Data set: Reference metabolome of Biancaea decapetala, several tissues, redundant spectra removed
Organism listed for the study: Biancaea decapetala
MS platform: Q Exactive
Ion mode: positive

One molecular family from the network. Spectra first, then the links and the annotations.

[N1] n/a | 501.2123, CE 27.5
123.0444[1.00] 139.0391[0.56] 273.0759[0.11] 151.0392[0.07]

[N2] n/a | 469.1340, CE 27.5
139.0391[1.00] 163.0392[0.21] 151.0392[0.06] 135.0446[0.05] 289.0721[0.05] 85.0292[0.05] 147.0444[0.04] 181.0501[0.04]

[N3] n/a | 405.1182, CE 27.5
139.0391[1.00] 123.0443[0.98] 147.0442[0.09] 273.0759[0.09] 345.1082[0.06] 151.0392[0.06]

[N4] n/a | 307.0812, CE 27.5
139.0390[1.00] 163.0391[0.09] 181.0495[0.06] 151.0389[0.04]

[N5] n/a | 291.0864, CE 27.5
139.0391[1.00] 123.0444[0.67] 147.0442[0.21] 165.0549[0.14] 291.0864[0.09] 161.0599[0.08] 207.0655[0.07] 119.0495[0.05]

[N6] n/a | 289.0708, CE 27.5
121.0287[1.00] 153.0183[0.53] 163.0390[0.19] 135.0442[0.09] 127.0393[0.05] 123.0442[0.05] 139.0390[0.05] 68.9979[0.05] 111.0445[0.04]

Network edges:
N2 vs N4: delta m/z 162.0528, +C6H10O5
N4 vs N5: delta m/z 15.9948, +O
N4 vs N6: delta m/z 18.0104, +H2O
N3 vs N5: delta m/z 114.0318, +C5H6O3
N1 vs N5: delta m/z 210.1259, +C12H18O3

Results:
N4: [M+H]+ of Epigallocatechin (C15H14O7); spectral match. Oc1cc(O)c2c(c1)OC(c1cc(O)c(O)c(O)c1)C(O)C2
N2: Fragment formulas: 163.0392 C9H7O3+, 151.0392 C8H7O3+, 139.0391 C7H7O3+. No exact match. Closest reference: Catechin 3-O-glucose, OCC1OC(OC2Cc3c(O)cc(O)cc3OC2c2ccc(O)c(O)c2)C(O)C(O)C1O ([M+H]+ 453.1391), shifted by +15.9949 (+O). Formula C21H24O12, [M+H]+. Treat the relationship as a lead only.
N5: Level 2: epicatechin | C15H14O6 | [M+H]+ | Oc1cc(O)c2c(c1)OC(c1ccc(O)c(O)c1)C(O)C2 Ambiguous: 3`,4,4`,5,7-Pentahydroxyflavan (Oc1cc(O)c2c(c1)OC(c1ccc(O)c(O)c1)CC2O) fits too. Compound class: Phenylpropanoids and polyketides > Flavonoids.
N6: Fragments: 163.0390 C9H7O3+, 153.0183 C7H5O4+, 123.0442 C7H7O2+, 121.0287 C7H5O2+. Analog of 3,4-Didesmethyl-5-Deshydroxy-3'-Ethoxyscleroin (CCOc1cccc(C(=O)c2ccc(O)c(O)c2O)c1); mass difference +13.9793, +O -H2. So [M+H]+ of C15H12O6. The scaffold is a hypothesis.
N3: Likely formula C20H20O9 ([M+H]+, ion C20H21O9+).
N1: The ion is C27H33O9+.
